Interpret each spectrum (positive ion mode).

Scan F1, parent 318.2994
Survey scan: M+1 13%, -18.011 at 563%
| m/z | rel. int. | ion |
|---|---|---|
| 91.0546 | 7 | C7H7+ |
| 120.0024 | 1 |  |
| 226.2524 | 2 | C15H32N+ (C3H8O3 lost) |
| 256.2630 | 10 | C16H34NO+ (C2H6O2 lost) |
| 270.2774 | 1 |  |
| 282.2784 | 2 |  |
| 300.2893 | 5 | C18H38NO2+ (H2O lost) |
| 318.2997 | 100 | precursor |
Annotation: Ion C18H40NO3+, likely [M+H]+ of C18H39NO3; structure open. Confidence 0.96. Observed at 105 s. Energy setting: 25.

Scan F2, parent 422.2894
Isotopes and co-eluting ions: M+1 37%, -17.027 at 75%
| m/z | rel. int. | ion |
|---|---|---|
| 83.0859 | 2 |  |
| 90.9770 | 3 |  |
| 109.1013 | 24 | C8H13+ |
| 127.1116 | 100 | C8H15O+ |
| 149.0231 | 33 | C8H5O3+ |
| 167.0338 | 2 |  |
| 240.0585 | 3 |  |
| 330.1055 | 3 |  |
| 331.1130 | 74 |  |
Annotation: Ion C24H40NO5+, likely [M+NH4]+ of C24H36O5; structure open. Class: Benzene and substituted derivatives. This ion alone may not settle the call. Confidence 0.90. Observed at 105 s. Energy setting: 25.

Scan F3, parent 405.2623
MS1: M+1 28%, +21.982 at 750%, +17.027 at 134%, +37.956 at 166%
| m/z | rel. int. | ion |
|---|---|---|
| 80.9482 | 3 |  |
| 83.0858 | 3 |  |
| 90.9769 | 2 |  |
| 109.1013 | 31 | C8H13+ |
| 127.1116 | 100 | C8H15O+ |
| 149.0230 | 48 | C8H5O3+ |
| 167.0341 | 5 | C8H7O4+ |
| 256.2620 | 3 |  |
| 257.2655 | 4 |  |
| 318.7911 | 3 |  |
| 336.8016 | 5 |  |
| 363.7878 | 2 |  |
| 381.7992 | 3 |  |
Annotation: Ion C24H37O5+, likely [M+H]+ of C24H36O5; structure open. Class: Benzene and substituted derivatives. Confidence 0.96. Observed at 105 s. Energy setting: 25.

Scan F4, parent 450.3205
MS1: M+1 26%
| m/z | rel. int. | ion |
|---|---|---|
| 109.1013 | 18 | C8H13+ |
| 111.1166 | 2 |  |
| 113.1325 | 5 | C8H17+ |
| 127.1116 | 100 | C8H15O+ |
| 149.0231 | 59 | C8H5O3+ |
| 167.0327 | 4 |  |
Annotation: Best ion formula, uncertain: C26H44NO5+. Class: Benzene and substituted derivatives. Confidence 0.82. Observed at 106 s. Energy setting: 25.

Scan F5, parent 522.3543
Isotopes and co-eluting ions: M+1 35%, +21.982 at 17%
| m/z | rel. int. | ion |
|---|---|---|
| 184.0729 | 100 | C5H15NO4P+ |
| 522.3523 | 5 | precursor |
Annotation: Composition C26H53NO7P+; not identified further. Class: Glycerophospholipids. Confidence 1.00. Observed at 106 s. Energy setting: 25.

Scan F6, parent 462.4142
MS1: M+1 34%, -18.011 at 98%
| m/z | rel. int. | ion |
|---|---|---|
| 87.0442 | 1 | C4H7O2+ |
| 273.0890 | 1 |  |
| 312.3256 | 3 | C20H42NO+ (C6H14O4 lost) |
| 356.3515 | 11 | C22H46NO2+ (C4H10O3 lost) |
| 366.9221 | 1 |  |
| 400.3776 | 6 | C24H50NO3+ (C2H6O2 lost) |
| 444.4035 | 1 |  |
| 462.4144 | 100 | precursor |
Annotation: Ion C26H56NO5+, likely [M+H]+ of C26H55NO5; structure open. Confidence 0.83. Observed at 106 s. Energy setting: 25.
Chance of each structure for C26H55NO5 [M+H]+: CCCCCCCCCCCCCCCCN(CCOCCO)CCOCCOCCO (in silico): 22%; other: 78%

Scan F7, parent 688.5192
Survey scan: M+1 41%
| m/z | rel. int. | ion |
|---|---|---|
| 85.1015 | 11 | C6H13+ |
| 87.0444 | 7 | C4H7O2+ |
| 89.0600 | 100 | C4H9O2+ |
| 97.1012 | 3 | C7H13+ |
| 99.1175 | 3 | C7H15+ |
| 104.1068 | 3 |  |
| 117.0910 | 8 | C6H13O2+ |
| 131.0700 | 4 | C6H11O3+ |
| 133.0858 | 83 | C6H13O3+ |
| 161.1171 | 3 | C8H17O3+ |
| 169.1949 | 3 | C12H25+ |
| 177.1117 | 34 | C8H17O4+ |
| 184.0725 | 6 |  |
| 221.1379 | 7 | C10H21O5+ |
| 257.2465 | 7 |  |
| 283.1736 | 3 |  |
| 301.2728 | 4 |  |
| 429.2598 | 13 |  |
| 503.3056 | 9 | C22H47O12+ (C12H27N lost) |
| 620.2430 | 4 |  |
| 643.1702 | 3 |  |
| 671.4946 | 7 | C34H71O12+ (NH3 lost) |
Annotation: Level 3: related to the [M+NH4]+ ion of Polidocanol, CCCCCCCCCCCCOCCOCCOCCOCCOCCOCCOCCOCCOCCO, with +C4H8O2 (+88.0524 Da). Ion C34H74NO12+, neutral C34H70O12. The link is tentative. Observed at 106 s. Energy setting: 25.

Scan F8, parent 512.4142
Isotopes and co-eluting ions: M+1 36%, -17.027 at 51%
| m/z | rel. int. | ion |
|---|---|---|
| 89.0600 | 84 | C4H9O2+ |
| 104.1072 | 2 |  |
| 133.0857 | 100 | C6H13O3+ |
| 177.1117 | 34 | C8H17O4+ |
| 221.1375 | 6 | C10H21O5+ |
| 239.1482 | 6 | C10H23O6+ |
| 255.0880 | 2 |  |
| 283.1742 | 7 |  |
| 327.2007 | 79 | C14H31O8+ (C12H27N lost) |
| 360.1483 | 4 |  |
| 420.2249 | 7 |  |
| 512.4197 | 6 | precursor |
Annotation: Ion C26H58NO8+, likely [M+NH4]+ of C26H54O8; structure open. Class: Organooxygen compounds. Confidence 0.95. Observed at 107 s. Energy setting: 25.
Chance of each structure for C26H54O8 [M+NH4]+: Dodecylheptaglycol, CCCCCCCCCCCCOCCOCCOCCOCCOCCOCCOCCO: 30%; CCCCCCCCCCC(C)OCCOCCOCCOCCOCCOCCOCCO (in silico): 5%; other: 65%

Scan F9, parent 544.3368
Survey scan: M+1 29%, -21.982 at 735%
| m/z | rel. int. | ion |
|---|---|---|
| 86.0968 | 23 | C5H12N+ |
| 104.1073 | 6 | C5H14NO+ |
| 133.1010 | 5 | C10H13+ |
| 146.9815 | 98 | C2H5NaO4P+ |
| 184.0732 | 5 |  |
| 339.2890 | 43 | C21H39O3+ |
| 361.2707 | 5 | C21H38NaO3+ (C5H14NO4P lost) |
| 485.2633 | 100 | C23H43NaO7P+ (C3H9N lost) |
| 544.3371 | 61 | precursor |
Annotation: Ion C26H52NNaO7P+, likely [M+Na]+ of C26H52NO7P; structure open. Class: Glycerophospholipids. Confidence 0.99. Observed at 108 s. Energy setting: 25.

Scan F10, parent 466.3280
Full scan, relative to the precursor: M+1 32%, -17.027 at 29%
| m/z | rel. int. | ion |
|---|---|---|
| 86.0968 | 8 | C5H12N+ |
| 91.0545 | 8 | C7H7+ |
| 104.1072 | 34 | C5H14NO+ |
| 111.1171 | 1 |  |
| 124.9998 | 3 | C2H6O4P+ |
| 149.0233 | 3 | C8H5O3+ |
| 166.0679 | 4 |  |
| 167.0763 | 1 |  |
| 181.0256 | 7 | C5H10O5P+ |
| 184.0729 | 9 | C5H15NO4P+ |
| 227.0641 | 1 |  |
| 240.0997 | 8 | C8H19NO5P+ |
| 269.1102 | 8 |  |
| 299.1541 | 7 |  |
| 325.2737 | 7 | C20H37O3+ (C3H12NO3P lost) |
| 466.3275 | 100 | precursor |
Annotation: Ion C23H49NO6P+, likely [M+H]+ of C23H48NO6P; structure open. Class: Glycerophospholipids. Confidence 0.98. Observed at 108 s. Energy setting: 25.

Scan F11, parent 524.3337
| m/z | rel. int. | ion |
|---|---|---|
| 184.0729 | 100 | C5H15NO4P+ |
| 185.0765 | 10 |  |
| 186.0775 | 7 |  |
| 524.3390 | 4 | precursor |
Annotation: Ion C25H51NO8P+, likely [M+H]+ of C25H50NO8P; structure open. Class: Glycerophospholipids. Confidence 0.97. Observed at 109 s. Energy setting: 25.

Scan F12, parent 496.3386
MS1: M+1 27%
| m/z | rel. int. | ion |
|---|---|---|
| 86.0969 | 4 | C5H12N+ |
| 104.1072 | 60 | C5H14NO+ |
| 184.0729 | 100 | C5H15NO4P+ |
| 313.2726 | 3 |  |
| 478.3283 | 12 | C24H49NO6P+ (H2O lost) |
| 496.3389 | 37 | precursor |
Annotation: Level 3: LPC 16:0 | C24H50NO7P | [M+H]+. Branching and the place of the chain on the backbone are not determined. Observed at 109 s. Energy setting: 25.

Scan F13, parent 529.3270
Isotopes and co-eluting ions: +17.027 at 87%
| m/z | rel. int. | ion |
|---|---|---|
| 85.0652 | 4 |  |
| 86.0965 | 3 |  |
| 90.9770 | 3 |  |
| 91.0545 | 4 |  |
| 104.1071 | 9 |  |
| 111.0804 | 4 | C7H11O+ |
| 127.0752 | 3 |  |
| 133.1010 | 100 | C10H13+ |
| 134.1045 | 4 |  |
| 147.0800 | 4 |  |
| 149.0958 | 16 | C10H13O+ |
| 153.0913 | 6 | C9H13O2+ |
| 171.1011 | 22 | C9H15O3+ |
| 184.0725 | 2 |  |
| 189.1118 | 21 | C9H17O4+ |
| 324.8933 | 5 |  |
| 337.2003 | 4 |  |
| 388.2934 | 6 |  |
| 392.8803 | 5 |  |
| 485.2874 | 5 |  |
Annotation: Composition C28H50O7P+; not identified further. This ion alone may not settle the call. Confidence 0.93. Observed at 109 s. Energy setting: 25.

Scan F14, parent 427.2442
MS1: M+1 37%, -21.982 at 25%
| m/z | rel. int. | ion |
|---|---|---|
| 85.0288 | 15 | C4H5O2+ |
| 86.0321 | 3 |  |
| 109.1010 | 1 |  |
| 167.1040 | 7 | C8H16NaO2+ |
| 171.0046 | 1 |  |
| 189.0151 | 3 | C8H6NaO4+ |
| 266.2563 | 1 |  |
| 301.1407 | 8 | C16H22NaO4+ (C8H14O lost) |
| 315.1198 | 11 | C16H20NaO5+ (C8H16 lost) |
| 368.2868 | 2 |  |
| 386.2567 | 1 |  |
| 427.2451 | 100 | precursor |
Annotation: Ion C24H36NaO5+, likely [M+Na]+ of C24H36O5; structure open. Class: Benzene and substituted derivatives. Confidence 0.93. Observed at 111 s. Energy setting: 25.
Chance of each structure for C24H36O5 [M+Na]+: 2-O-octanoyl 1-O-octyl benzene-1,2-dicarboxylate, CCCCCCCCOC(=O)c1ccccc1C(=O)OC(=O)CCCCCCC: 35%; CCCCC(CC)COC(=O)c1ccccc1C(=O)OCC(CC)CCC(C)=O (in silico): 4%; other: 61%

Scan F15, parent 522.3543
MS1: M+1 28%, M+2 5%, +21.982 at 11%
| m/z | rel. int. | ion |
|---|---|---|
| 86.0969 | 2 |  |
| 104.1072 | 7 | C5H14NO+ |
| 184.0730 | 100 | C5H15NO4P+ |
| 504.3441 | 2 |  |
| 522.3549 | 7 | precursor |
Annotation: Composition C26H53NO7P+; not identified further. Class: Glycerophospholipids. Confidence 1.00. Observed at 112 s. Energy setting: 25.

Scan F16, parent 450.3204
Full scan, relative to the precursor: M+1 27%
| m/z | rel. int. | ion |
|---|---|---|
| 109.1012 | 21 | C8H13+ |
| 113.1325 | 5 | C8H17+ |
| 127.1116 | 100 | C8H15O+ |
| 149.0230 | 61 | C8H5O3+ |
| 167.0337 | 5 | C8H7O4+ |
| 242.0752 | 2 |  |
| 318.2896 | 10 |  |
Annotation: Best ion formula, uncertain: C26H44NO5+. Class: Benzene and substituted derivatives. Confidence 0.82. Observed at 112 s. Energy setting: 25.

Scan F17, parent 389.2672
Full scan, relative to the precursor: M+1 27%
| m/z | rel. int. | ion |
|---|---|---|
| 111.1169 | 16 | C8H15+ |
| 129.1273 | 4 |  |
| 149.0231 | 100 | C8H5O3+ |
| 167.0336 | 21 | C8H7O4+ |
Annotation: Composition C24H37O4+; not identified further. Class: Benzene and substituted derivatives. Confidence 0.99. Observed at 112 s. Energy setting: 25.

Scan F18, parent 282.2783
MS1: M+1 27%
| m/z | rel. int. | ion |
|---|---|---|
| 81.0703 | 1 | C6H9+ |
| 83.0861 | 1 | C6H11+ (C12H25NO lost) |
| 89.0600 | 1 |  |
| 95.0858 | 1 | C7H11+ (C11H25NO lost) |
| 97.1017 | 1 | C7H13+ (C11H23NO lost) |
| 133.0853 | 1 |  |
| 252.2681 | 3 | C17H34N+ (CH2O lost) |
| 264.2680 | 2 | C18H34N+ (H2O lost) |
| 265.2512 | 1 |  |
| 282.2780 | 100 | precursor |
Annotation: Composition C18H36NO+; not identified further. May be an in-source fragment. Confidence 1.00. Observed at 113 s. Energy setting: 25.

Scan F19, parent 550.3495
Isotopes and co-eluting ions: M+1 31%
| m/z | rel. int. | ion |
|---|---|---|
| 86.0968 | 2 |  |
| 184.0730 | 100 | C5H15NO4P+ |
| 550.3493 | 4 | precursor |
Annotation: Composition C27H53NO8P+; not identified further. Class: Glycerophospholipids. Confidence 0.99. Observed at 113 s. Energy setting: 25.

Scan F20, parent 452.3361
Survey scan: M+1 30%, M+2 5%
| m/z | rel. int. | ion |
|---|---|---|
| 111.1172 | 8 | C8H15+ |
| 113.1325 | 4 |  |
| 129.1269 | 7 | C8H17O+ |
| 149.0231 | 100 | C8H5O3+ |
| 167.0337 | 34 | C8H7O4+ |
| 215.0441 | 2 |  |
| 279.1590 | 4 |  |
Annotation: Ion C26H46NO5+, likely [M+NH4]+ of C26H42O5; structure open. Class: Benzene and substituted derivatives. Confidence 0.97. Observed at 114 s. Energy setting: 25.

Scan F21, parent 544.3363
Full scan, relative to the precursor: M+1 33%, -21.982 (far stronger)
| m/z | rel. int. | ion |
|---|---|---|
| 86.0968 | 12 | C5H12N+ |
| 104.1072 | 66 | C5H14NO+ |
| 146.9815 | 26 | C2H5NaO4P+ |
| 339.2889 | 12 | C21H39O3+ |
| 485.2630 | 100 | C23H43NaO7P+ (C3H9N lost) |
| 544.3368 | 37 | precursor |
Annotation: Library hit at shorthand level: LPC 18:1 | C26H52NO7P | [M+Na]+. (lysophosphatidylcholine). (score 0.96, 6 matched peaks). Observed at 115 s. Energy setting: 25.

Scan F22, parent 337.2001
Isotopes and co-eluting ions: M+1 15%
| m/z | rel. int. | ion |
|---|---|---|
| 79.0546 | 6 | C6H7+ |
| 81.0703 | 15 | C6H9+ |
| 83.0860 | 7 | C6H11+ |
| 85.0287 | 5 | C4H5O2+ |
| 85.0652 | 17 | C5H9O+ |
| 93.0701 | 9 | C7H9+ |
| 95.0857 | 8 | C7H11+ |
| 99.0443 | 6 | C5H7O2+ |
| 99.0806 | 5 | C6H11O+ |
| 107.0858 | 7 | C8H11+ |
| 109.0650 | 15 | C7H9O+ |
| 111.0806 | 29 | C7H11O+ |
| 125.0961 | 7 | C8H13O+ |
| 127.0753 | 13 | C7H11O2+ |
| 129.0910 | 5 | C7H13O2+ |
| 133.1010 | 25 | C10H13+ |
| 135.0804 | 6 | C9H11O+ |
| 149.0959 | 100 | C10H13O+ (C9H16O4 lost) |
| 153.0908 | 27 | C9H13O2+ (C10H16O3 lost) |
| 171.1013 | 31 | C9H15O3+ (C10H14O2 lost) |
| 189.1118 | 9 | C9H17O4+ (C10H12O lost) |
| 320.3027 | 8 |  |
Annotation: Composition C19H29O5+; not identified further. May be an in-source fragment. Confidence 0.99. Observed at 115 s. Energy setting: 25.

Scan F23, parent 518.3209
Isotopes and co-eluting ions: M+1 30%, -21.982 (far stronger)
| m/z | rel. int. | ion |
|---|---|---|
| 86.0968 | 9 | C5H12N+ |
| 104.1071 | 86 | C5H14NO+ |
| 146.9815 | 11 | C2H5NaO4P+ |
| 313.2731 | 7 | C19H37O3+ |
| 459.2474 | 100 | C21H41NaO7P+ (C3H9N lost) |
| 518.3209 | 35 | precursor |
Annotation: LPC 16:0, C24H50NO7P, [M+Na]+ (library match). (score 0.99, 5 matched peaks). Observed at 117 s. Energy setting: 25.

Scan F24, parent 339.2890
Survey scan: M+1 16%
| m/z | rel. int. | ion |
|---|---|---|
| 81.0703 | 8 | C6H9+ |
| 83.0859 | 10 | C6H11+ |
| 85.1015 | 2 | C6H13+ |
| 93.0702 | 3 | C7H9+ |
| 95.0858 | 11 | C7H11+ |
| 97.0650 | 2 | C6H9O+ |
| 97.1015 | 9 | C7H13+ |
| 107.0857 | 3 | C8H11+ |
| 109.1013 | 7 | C8H13+ |
| 111.0805 | 2 | C7H11O+ |
| 111.1170 | 4 | C8H15+ |
| 121.1011 | 8 | C9H13+ |
| 123.1170 | 3 | C9H15+ |
| 125.0964 | 1 | C8H13O+ |
| 135.1167 | 8 | C10H15+ |
| 139.1114 | 2 | C9H15O+ |
| 149.1322 | 4 | C11H17+ (C10H22O3 lost) |
| 153.1274 | 1 | C10H17O+ (C11H22O2 lost) |
| 163.1480 | 2 | C12H19+ (C9H20O3 lost) |
| 247.2418 | 3 | C18H31+ (C3H8O3 lost) |
| 265.2522 | 4 | C18H33O+ (C3H6O2 lost) |
| 339.2896 | 100 | precursor |
Annotation: Composition C21H39O3+; not identified further. Class: Glycerolipids. Confidence 1.00. Observed at 117 s. Energy setting: 25.

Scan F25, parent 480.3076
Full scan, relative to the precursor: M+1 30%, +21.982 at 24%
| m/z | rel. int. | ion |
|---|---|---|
| 95.0858 | 2 |  |
| 104.1073 | 4 |  |
| 184.0731 | 4 |  |
| 339.2888 | 100 | C21H39O3+ (C2H8NO4P lost) |
Annotation: LPE 18:1, C23H46NO7P, [M+H]+; lysophosphatidylethanolamine by its class-specific fragments. Double-bond position and branching are not determined. Observed at 117 s. Energy setting: 25.

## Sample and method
Sample origin: Homo sapiens
Instrument: ABI Sciex 6600 TripleTOF
This injection: strain: PLC/PRF/5 (PLC) hepatocellular carcinoma cell line; genotype: wild type; material: Cultured cells; chromatography: HILIC; ACQUITY UPLC BEH Amide (100 x 2.1mm,1.7um)
Title: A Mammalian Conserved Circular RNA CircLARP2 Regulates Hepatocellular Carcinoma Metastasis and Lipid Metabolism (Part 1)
